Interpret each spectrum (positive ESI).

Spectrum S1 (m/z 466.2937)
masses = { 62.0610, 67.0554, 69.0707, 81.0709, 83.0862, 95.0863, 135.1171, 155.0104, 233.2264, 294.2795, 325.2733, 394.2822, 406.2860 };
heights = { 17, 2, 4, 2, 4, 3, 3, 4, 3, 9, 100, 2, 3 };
ann = ["C2H8NO+", "", "C5H9+", "", "", "", "", "C3H8O5P+", "", "C19H36NO+ (loss of C3H9O6P)", "C20H37O3+ (loss of C2H8NO4P)", "", ""]
What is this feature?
lysophosphatidylethanolamine; LPE 17:1; C22H44NO7P; [M+H]+. Double-bond position and branching are not determined. tR 74.7 min.

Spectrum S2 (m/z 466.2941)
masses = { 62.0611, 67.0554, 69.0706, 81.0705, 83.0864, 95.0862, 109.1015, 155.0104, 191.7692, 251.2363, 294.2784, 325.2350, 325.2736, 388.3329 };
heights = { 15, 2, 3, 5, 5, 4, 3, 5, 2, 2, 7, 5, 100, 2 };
ann = ["C2H8NO+", "", "", "C6H9+", "C6H11+", "C7H11+", "", "C3H8O5P+", "", "", "C19H36NO+ (loss of C3H9O6P)", "", "C20H37O3+ (loss of C2H8NO4P)", ""]
What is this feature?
Fragments are those of a lysophosphatidylethanolamine. Mass fits LPE 17:1, C22H44NO7P, as [M+H]+. Double-bond position and branching are not determined. tR 74.7 min.

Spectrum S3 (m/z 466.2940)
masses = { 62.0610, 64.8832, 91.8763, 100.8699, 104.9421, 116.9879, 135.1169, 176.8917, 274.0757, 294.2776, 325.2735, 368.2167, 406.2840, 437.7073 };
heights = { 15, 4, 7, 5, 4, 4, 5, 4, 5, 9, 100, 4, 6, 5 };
ann = ["C2H8NO+", "", "", "", "", "", "C10H15+", "", "", "", "C20H37O3+ (loss of C2H8NO4P)", "", "", ""]
Which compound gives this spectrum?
Lipid: LPE 17:1 (C22H44NO7P, [M+H]+). tR 74.8 min.

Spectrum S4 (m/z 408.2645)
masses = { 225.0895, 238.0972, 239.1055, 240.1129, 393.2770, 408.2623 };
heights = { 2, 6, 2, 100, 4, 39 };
ann = ["", "C14H12N3O+ (loss of C11H22O)", "", "C14H14N3O+ (loss of C11H20O)", "", "C25H34N3O2+ (precursor)"]
What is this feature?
Precursor ion composition C25H34N3O2+; no structure assigned. tR 74.8 min.

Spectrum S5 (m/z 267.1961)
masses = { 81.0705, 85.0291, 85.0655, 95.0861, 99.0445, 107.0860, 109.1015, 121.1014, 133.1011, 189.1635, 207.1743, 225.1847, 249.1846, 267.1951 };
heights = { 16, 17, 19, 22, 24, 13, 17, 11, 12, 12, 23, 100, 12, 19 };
ann = ["C6H9+ (loss of C10H18O3)", "C4H5O2+ (loss of C12H22O)", "C5H9O+ (loss of C11H18O2)", "C7H11+ (loss of C9H16O3)", "C5H7O2+ (loss of C11H20O)", "C8H11+ (loss of C8H16O3)", "C8H13+ (loss of C8H14O3)", "C9H13+ (loss of C7H14O3)", "C10H13+ (loss of C6H14O3)", "C14H21+ (loss of C2H6O3)", "C14H23O+ (loss of C2H4O2)", "C14H25O2+ (loss of C2H2O)", "C16H25O2+ (loss of H2O)", "C16H27O3+ (precursor)"]
Which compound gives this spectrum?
Ion formula probably C16H27O3+. tR 74.9 min.

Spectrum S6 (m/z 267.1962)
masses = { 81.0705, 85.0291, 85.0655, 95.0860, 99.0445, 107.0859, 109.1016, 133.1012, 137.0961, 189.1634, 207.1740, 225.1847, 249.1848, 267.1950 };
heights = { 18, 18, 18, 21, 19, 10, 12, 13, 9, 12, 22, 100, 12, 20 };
ann = ["C6H9+ (loss of C10H18O3)", "C4H5O2+ (loss of C12H22O)", "C5H9O+ (loss of C11H18O2)", "C7H11+ (loss of C9H16O3)", "C5H7O2+ (loss of C11H20O)", "C8H11+ (loss of C8H16O3)", "C8H13+ (loss of C8H14O3)", "C10H13+ (loss of C6H14O3)", "C9H13O+ (loss of C7H14O2)", "C14H21+ (loss of C2H6O3)", "C14H23O+ (loss of C2H4O2)", "C14H25O2+ (loss of C2H2O)", "C16H25O2+ (loss of H2O)", "C16H27O3+ (precursor)"]
Which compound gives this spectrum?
Ion formula probably C16H27O3+. tR 74.9 min.

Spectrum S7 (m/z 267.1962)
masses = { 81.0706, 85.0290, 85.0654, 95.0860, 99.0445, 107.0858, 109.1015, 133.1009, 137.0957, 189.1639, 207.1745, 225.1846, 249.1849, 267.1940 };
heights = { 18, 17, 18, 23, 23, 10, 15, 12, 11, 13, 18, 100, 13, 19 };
ann = ["C6H9+ (loss of C10H18O3)", "C4H5O2+ (loss of C12H22O)", "C5H9O+ (loss of C11H18O2)", "C7H11+ (loss of C9H16O3)", "C5H7O2+ (loss of C11H20O)", "C8H11+ (loss of C8H16O3)", "C8H13+ (loss of C8H14O3)", "C10H13+ (loss of C6H14O3)", "C9H13O+ (loss of C7H14O2)", "C14H21+ (loss of C2H6O3)", "C14H23O+ (loss of C2H4O2)", "C14H25O2+ (loss of C2H2O)", "C16H25O2+ (loss of H2O)", "C16H27O3+ (precursor)"]
Identity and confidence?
Ion formula probably C16H27O3+. tR 74.9 min.

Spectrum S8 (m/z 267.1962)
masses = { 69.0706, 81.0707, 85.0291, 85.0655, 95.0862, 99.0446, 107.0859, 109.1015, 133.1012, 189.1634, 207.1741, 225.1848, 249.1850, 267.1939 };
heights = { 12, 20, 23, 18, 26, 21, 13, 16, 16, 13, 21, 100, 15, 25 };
ann = ["C5H9+ (loss of C11H18O3)", "C6H9+ (loss of C10H18O3)", "C4H5O2+ (loss of C12H22O)", "C5H9O+ (loss of C11H18O2)", "C7H11+ (loss of C9H16O3)", "C5H7O2+ (loss of C11H20O)", "C8H11+ (loss of C8H16O3)", "C8H13+ (loss of C8H14O3)", "C10H13+ (loss of C6H14O3)", "C14H21+ (loss of C2H6O3)", "C14H23O+ (loss of C2H4O2)", "C14H25O2+ (loss of C2H2O)", "C16H25O2+ (loss of H2O)", "C16H27O3+ (precursor)"]
What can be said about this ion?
Ion formula probably C16H27O3+. tR 74.9 min.

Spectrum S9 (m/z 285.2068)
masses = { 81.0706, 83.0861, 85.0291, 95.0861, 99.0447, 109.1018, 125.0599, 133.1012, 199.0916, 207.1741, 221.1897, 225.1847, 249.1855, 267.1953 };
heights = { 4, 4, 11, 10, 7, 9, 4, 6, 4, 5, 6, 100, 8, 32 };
ann = ["C6H9+", "C6H11+", "C4H5O2+", "C7H11+ (loss of C9H18O4)", "C5H7O2+ (loss of C11H22O2)", "C8H13+ (loss of C8H16O4)", "", "C10H13+ (loss of C6H16O4)", "", "C14H23O+ (loss of C2H6O3)", "C15H25O+ (loss of CH2O2 + H2O)", "C14H25O2+ (loss of C2H4O2)", "C16H25O2+ (loss of 2 H2O)", "C16H27O3+ (loss of H2O)"]
Which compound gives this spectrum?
C16H29O4+; most likely C16H28O4 as [M+H]+. No structure assigned. tR 74.9 min.
Chance of each structure for C16H28O4 [M+H]+: CCCCCCCCCCCC(=O)CC(=O)CC(=O)O (in silico), p=0.13; 13,15-dioxohexadecanoic acid, CC(=O)CC(=O)CCCCCCCCCCCC(=O)O, p=0.04; something else, p=0.83

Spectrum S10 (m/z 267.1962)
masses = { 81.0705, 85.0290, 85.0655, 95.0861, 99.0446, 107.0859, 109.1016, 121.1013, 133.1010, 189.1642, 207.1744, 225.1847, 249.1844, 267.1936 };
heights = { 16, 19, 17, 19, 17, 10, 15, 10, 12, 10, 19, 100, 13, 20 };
ann = ["C6H9+ (loss of C10H18O3)", "C4H5O2+ (loss of C12H22O)", "C5H9O+ (loss of C11H18O2)", "C7H11+ (loss of C9H16O3)", "C5H7O2+ (loss of C11H20O)", "C8H11+ (loss of C8H16O3)", "C8H13+ (loss of C8H14O3)", "C9H13+ (loss of C7H14O3)", "C10H13+ (loss of C6H14O3)", "C14H21+ (loss of C2H6O3)", "C14H23O+ (loss of C2H4O2)", "C14H25O2+ (loss of C2H2O)", "C16H25O2+ (loss of H2O)", "C16H27O3+ (precursor)"]
Annotation?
Ion formula probably C16H27O3+. tR 74.9 min.

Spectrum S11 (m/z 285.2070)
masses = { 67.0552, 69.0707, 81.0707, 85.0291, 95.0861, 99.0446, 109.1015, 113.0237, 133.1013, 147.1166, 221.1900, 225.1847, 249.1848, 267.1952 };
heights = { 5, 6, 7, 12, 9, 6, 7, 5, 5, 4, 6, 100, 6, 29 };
ann = ["C5H7+", "C5H9+", "C6H9+", "C4H5O2+", "C7H11+ (loss of C9H18O4)", "C5H7O2+ (loss of C11H22O2)", "C8H13+ (loss of C8H16O4)", "C5H5O3+ (loss of C11H24O)", "C10H13+ (loss of C6H16O4)", "C11H15+ (loss of C5H14O4)", "C15H25O+ (loss of CH2O2 + H2O)", "C14H25O2+ (loss of C2H4O2)", "C16H25O2+ (loss of 2 H2O)", "C16H27O3+ (loss of H2O)"]
Best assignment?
C16H29O4+; most likely C16H28O4 as [M+H]+. No structure assigned. tR 75.0 min.
Chance of each structure for C16H28O4 [M+H]+: CCCCCCCCCCCC(=O)CC(=O)CC(=O)O (in silico), p=0.13; 13,15-dioxohexadecanoic acid, CC(=O)CC(=O)CCCCCCCCCCCC(=O)O, p=0.04; something else, p=0.83

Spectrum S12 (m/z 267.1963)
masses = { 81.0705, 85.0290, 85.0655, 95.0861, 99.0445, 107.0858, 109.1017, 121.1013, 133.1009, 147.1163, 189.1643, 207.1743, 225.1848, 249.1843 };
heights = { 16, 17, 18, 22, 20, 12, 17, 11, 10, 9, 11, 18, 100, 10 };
ann = ["C6H9+ (loss of C10H18O3)", "C4H5O2+ (loss of C12H22O)", "C5H9O+ (loss of C11H18O2)", "C7H11+ (loss of C9H16O3)", "C5H7O2+ (loss of C11H20O)", "C8H11+ (loss of C8H16O3)", "C8H13+ (loss of C8H14O3)", "C9H13+ (loss of C7H14O3)", "C10H13+ (loss of C6H14O3)", "C11H15+ (loss of C5H12O3)", "C14H21+ (loss of C2H6O3)", "C14H23O+ (loss of C2H4O2)", "C14H25O2+ (loss of C2H2O)", "C16H25O2+ (loss of H2O)"]
What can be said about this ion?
Ion formula probably C16H27O3+. tR 75.0 min.

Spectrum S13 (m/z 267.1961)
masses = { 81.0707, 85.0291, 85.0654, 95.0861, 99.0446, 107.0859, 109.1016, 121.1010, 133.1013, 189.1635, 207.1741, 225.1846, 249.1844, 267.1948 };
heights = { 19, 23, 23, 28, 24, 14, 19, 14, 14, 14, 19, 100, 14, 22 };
ann = ["C6H9+ (loss of C10H18O3)", "C4H5O2+ (loss of C12H22O)", "C5H9O+ (loss of C11H18O2)", "C7H11+ (loss of C9H16O3)", "C5H7O2+ (loss of C11H20O)", "C8H11+ (loss of C8H16O3)", "C8H13+ (loss of C8H14O3)", "C9H13+ (loss of C7H14O3)", "C10H13+ (loss of C6H14O3)", "C14H21+ (loss of C2H6O3)", "C14H23O+ (loss of C2H4O2)", "C14H25O2+ (loss of C2H2O)", "C16H25O2+ (loss of H2O)", "C16H27O3+ (precursor)"]
What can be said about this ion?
Ion formula probably C16H27O3+. tR 75.0 min.

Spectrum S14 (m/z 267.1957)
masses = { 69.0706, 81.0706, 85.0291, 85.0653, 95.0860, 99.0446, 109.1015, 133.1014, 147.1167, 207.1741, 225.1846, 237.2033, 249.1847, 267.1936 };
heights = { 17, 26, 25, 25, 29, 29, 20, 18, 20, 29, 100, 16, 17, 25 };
ann = ["C5H9+ (loss of C11H18O3)", "C6H9+ (loss of C10H18O3)", "C4H5O2+ (loss of C12H22O)", "C5H9O+ (loss of C11H18O2)", "C7H11+ (loss of C9H16O3)", "C5H7O2+ (loss of C11H20O)", "C8H13+ (loss of C8H14O3)", "C10H13+ (loss of C6H14O3)", "C11H15+ (loss of C5H12O3)", "C14H23O+ (loss of C2H4O2)", "C14H25O2+ (loss of C2H2O)", "", "C16H25O2+ (loss of H2O)", "C16H27O3+ (precursor)"]
What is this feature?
Ion formula probably C16H27O3+. Co-elutes with S11, which gives this ion as a fragment: possibly formed in the source. tR 75.0 min.

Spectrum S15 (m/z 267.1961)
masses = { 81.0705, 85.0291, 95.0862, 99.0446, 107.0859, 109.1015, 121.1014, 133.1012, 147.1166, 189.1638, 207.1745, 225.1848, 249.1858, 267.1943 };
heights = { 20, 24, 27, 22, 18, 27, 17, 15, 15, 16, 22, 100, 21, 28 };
ann = ["C6H9+ (loss of C10H18O3)", "C4H5O2+ (loss of C12H22O)", "C7H11+ (loss of C9H16O3)", "C5H7O2+ (loss of C11H20O)", "C8H11+ (loss of C8H16O3)", "C8H13+ (loss of C8H14O3)", "C9H13+ (loss of C7H14O3)", "C10H13+ (loss of C6H14O3)", "C11H15+ (loss of C5H12O3)", "C14H21+ (loss of C2H6O3)", "C14H23O+ (loss of C2H4O2)", "C14H25O2+ (loss of C2H2O)", "C16H25O2+ (loss of H2O)", "C16H27O3+ (precursor)"]
Best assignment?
Ion formula probably C16H27O3+. tR 75.0 min.

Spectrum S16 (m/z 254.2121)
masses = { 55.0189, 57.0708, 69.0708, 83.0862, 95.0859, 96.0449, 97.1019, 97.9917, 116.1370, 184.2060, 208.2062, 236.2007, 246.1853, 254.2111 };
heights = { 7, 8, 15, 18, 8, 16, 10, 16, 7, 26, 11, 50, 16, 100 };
ann = ["C3H3O+ (loss of C12H25NO)", "C4H9+ (loss of C11H19NO2)", "C5H9+ (loss of C10H19NO2)", "C6H11+ (loss of C9H17NO2)", "C7H11+ (loss of C8H17NO2)", "C5H6NO+ (loss of C10H22O)", "C7H13+ (loss of C8H15NO2)", "", "", "C12H26N+ (loss of C3H2O2)", "C14H26N+ (loss of CH2O2)", "C15H26NO+ (loss of H2O)", "", "C15H28NO2+ (precursor)"]
Identity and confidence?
Composition C15H28NO2+; not identified further. tR 75.1 min.

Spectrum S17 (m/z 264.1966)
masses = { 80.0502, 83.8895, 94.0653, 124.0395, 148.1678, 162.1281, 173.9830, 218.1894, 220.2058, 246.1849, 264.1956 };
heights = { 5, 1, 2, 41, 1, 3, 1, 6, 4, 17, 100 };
ann = ["C5H6N+ (loss of C11H20O2)", "", "C6H8N+ (loss of C10H18O2)", "C6H6NO2+ (loss of C10H20)", "", "C11H16N+ (loss of C5H10O2)", "", "", "C15H26N+ (loss of CO2)", "C16H24NO+ (loss of H2O)", "C16H26NO2+ (precursor)"]
Best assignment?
C16H26NO2+; most likely C16H25NO2 as [M+H]+. No structure assigned. tR 75.1 min.

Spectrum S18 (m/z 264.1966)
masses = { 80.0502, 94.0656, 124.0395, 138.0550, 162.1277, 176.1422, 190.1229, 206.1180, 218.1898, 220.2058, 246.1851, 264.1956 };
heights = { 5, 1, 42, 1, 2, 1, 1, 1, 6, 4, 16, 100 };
ann = ["C5H6N+ (loss of C11H20O2)", "", "C6H6NO2+ (loss of C10H20)", "", "C11H16N+ (loss of C5H10O2)", "", "", "", "C15H24N+ (loss of CH2O2)", "C15H26N+ (loss of CO2)", "C16H24NO+ (loss of H2O)", "C16H26NO2+ (precursor)"]
Identity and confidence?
C16H26NO2+; most likely C16H25NO2 as [M+H]+. No structure assigned. tR 75.1 min.

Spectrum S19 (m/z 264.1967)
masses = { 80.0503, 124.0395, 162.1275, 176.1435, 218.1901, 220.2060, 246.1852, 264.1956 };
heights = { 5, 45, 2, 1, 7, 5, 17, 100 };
ann = ["C5H6N+ (loss of C11H20O2)", "C6H6NO2+ (loss of C10H20)", "C11H16N+ (loss of C5H10O2)", "", "C15H24N+ (loss of CH2O2)", "C15H26N+ (loss of CO2)", "C16H24NO+ (loss of H2O)", "C16H26NO2+ (precursor)"]
What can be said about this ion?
C16H26NO2+; most likely C16H25NO2 as [M+H]+. No structure assigned. tR 75.1 min.

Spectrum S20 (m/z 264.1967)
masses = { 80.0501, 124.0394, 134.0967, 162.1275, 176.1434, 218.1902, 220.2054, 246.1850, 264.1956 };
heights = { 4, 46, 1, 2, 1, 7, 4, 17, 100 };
ann = ["C5H6N+ (loss of C11H20O2)", "C6H6NO2+ (loss of C10H20)", "", "C11H16N+ (loss of C5H10O2)", "", "C15H24N+ (loss of CH2O2)", "C15H26N+ (loss of CO2)", "C16H24NO+ (loss of H2O)", "C16H26NO2+ (precursor)"]
Annotation?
C16H26NO2+; most likely C16H25NO2 as [M+H]+. No structure assigned. tR 75.1 min.

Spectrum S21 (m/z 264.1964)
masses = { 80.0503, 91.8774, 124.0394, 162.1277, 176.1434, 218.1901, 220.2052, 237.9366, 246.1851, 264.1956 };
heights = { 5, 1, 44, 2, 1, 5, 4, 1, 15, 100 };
ann = ["C5H6N+ (loss of C11H20O2)", "", "C6H6NO2+ (loss of C10H20)", "C11H16N+ (loss of C5H10O2)", "", "C15H24N+ (loss of CH2O2)", "", "", "C16H24NO+ (loss of H2O)", "C16H26NO2+ (precursor)"]
Best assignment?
C16H26NO2+; most likely C16H25NO2 as [M+H]+. No structure assigned. tR 75.2 min.

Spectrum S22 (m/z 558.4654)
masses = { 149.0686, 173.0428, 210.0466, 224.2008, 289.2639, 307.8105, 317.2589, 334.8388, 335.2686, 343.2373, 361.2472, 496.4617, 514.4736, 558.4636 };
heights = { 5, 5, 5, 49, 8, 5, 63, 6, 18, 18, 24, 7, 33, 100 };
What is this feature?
No confident match or formula. tR 75.3 min.

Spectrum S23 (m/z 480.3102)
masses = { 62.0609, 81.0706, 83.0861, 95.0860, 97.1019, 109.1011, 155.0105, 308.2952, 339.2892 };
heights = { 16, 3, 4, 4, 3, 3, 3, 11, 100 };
ann = ["C2H8NO+", "", "", "", "", "", "", "C20H38NO+ (loss of C3H9O6P)", "C21H39O3+ (loss of C2H8NO4P)"]
Annotation?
Level 3: LPE 18:1 | C23H46NO7P | [M+H]+. The chain is known only by its carbons and double bonds. tR 75.3 min.

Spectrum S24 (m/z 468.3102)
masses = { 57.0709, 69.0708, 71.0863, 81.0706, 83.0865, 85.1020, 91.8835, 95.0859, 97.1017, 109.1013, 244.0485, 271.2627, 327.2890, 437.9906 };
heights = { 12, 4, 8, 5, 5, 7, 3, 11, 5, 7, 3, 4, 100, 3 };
ann = ["C4H9+", "", "C5H11+", "C6H9+", "C6H11+", "C6H13+", "", "C7H11+", "C7H13+", "C8H13+", "", "C17H35O2+ (loss of C5H12NO5P)", "C20H39O3+ (loss of C2H8NO4P)", ""]
Best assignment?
Level 3: LPE 17:0 | C22H46NO7P | [M+H]+. The spectrum gives chain length, not branching or attachment site. tR 75.4 min.

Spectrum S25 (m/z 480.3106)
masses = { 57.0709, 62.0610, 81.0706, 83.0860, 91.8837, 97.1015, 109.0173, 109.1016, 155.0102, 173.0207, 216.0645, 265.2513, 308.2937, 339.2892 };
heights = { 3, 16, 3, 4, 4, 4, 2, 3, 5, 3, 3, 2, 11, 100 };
ann = ["", "C2H8NO+", "", "", "", "", "", "", "C3H8O5P+", "", "", "", "", "C21H39O3+ (loss of C2H8NO4P)"]
Identity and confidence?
Fragments are those of a lysophosphatidylethanolamine. Mass fits LPE 18:1, C23H46NO7P, as [M+H]+. tR 75.4 min.

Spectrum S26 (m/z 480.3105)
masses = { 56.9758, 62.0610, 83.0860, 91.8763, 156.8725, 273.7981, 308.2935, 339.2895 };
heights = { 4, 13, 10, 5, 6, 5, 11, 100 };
ann = ["", "C2H8NO+", "C6H11+", "", "", "", "", "C21H39O3+ (loss of C2H8NO4P)"]
Best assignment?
LPE 18:1, C23H46NO7P, [M+H]+; lysophosphatidylethanolamine by its class-specific fragments. The chain is known only by its carbons and double bonds. tR 75.4 min.

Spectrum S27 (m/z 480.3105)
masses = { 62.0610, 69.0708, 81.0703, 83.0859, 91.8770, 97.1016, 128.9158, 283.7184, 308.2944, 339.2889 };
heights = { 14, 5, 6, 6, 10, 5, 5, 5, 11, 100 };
ann = ["C2H8NO+", "C5H9+", "C6H9+", "C6H11+", "", "C7H13+", "", "", "C20H38NO+ (loss of C3H9O6P)", "C21H39O3+ (loss of C2H8NO4P)"]
Best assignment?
LPE 18:1, C23H46NO7P, [M+H]+; lysophosphatidylethanolamine by its class-specific fragments. tR 75.5 min.

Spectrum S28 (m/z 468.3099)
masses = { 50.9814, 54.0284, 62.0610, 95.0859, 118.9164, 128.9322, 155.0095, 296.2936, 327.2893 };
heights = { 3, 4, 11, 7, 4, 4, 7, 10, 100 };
ann = ["", "", "C2H8NO+", "C7H11+", "", "", "", "", "C20H39O3+ (loss of C2H8NO4P)"]
Best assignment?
LPE 17:0, C22H46NO7P, [M+H]+; lysophosphatidylethanolamine by its class-specific fragments. tR 75.8 min.

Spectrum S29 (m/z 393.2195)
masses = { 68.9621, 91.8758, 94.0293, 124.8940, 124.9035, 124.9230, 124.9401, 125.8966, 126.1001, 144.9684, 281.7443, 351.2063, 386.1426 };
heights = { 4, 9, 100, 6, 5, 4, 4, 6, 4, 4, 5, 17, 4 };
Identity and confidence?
No confident match or formula. tR 75.9 min.

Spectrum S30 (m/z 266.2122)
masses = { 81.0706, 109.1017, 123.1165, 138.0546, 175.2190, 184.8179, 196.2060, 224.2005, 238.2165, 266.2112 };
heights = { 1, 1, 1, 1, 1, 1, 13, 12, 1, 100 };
ann = ["C6H9+ (loss of C10H19NO2)", "C8H13+ (loss of C8H15NO2)", "C9H15+ (loss of C7H13NO2)", "C7H8NO2+ (loss of C9H20)", "", "", "C13H26N+ (loss of C3H2O2)", "C14H26NO+ (loss of C2H2O)", "C15H28NO+ (loss of CO)", "C16H28NO2+ (precursor)"]
What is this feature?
Composition C16H28NO2+; not identified further. tR 76.1 min.

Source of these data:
Source: Streptomyces coelicolor
Instrument: Diones UltiMate 3000
Study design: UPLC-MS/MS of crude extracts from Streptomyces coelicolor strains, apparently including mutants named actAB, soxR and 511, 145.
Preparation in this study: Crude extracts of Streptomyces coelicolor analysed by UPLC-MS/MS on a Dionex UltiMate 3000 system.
Title: Streptomyces data August 2019
Tags: Streptomyces
Accession: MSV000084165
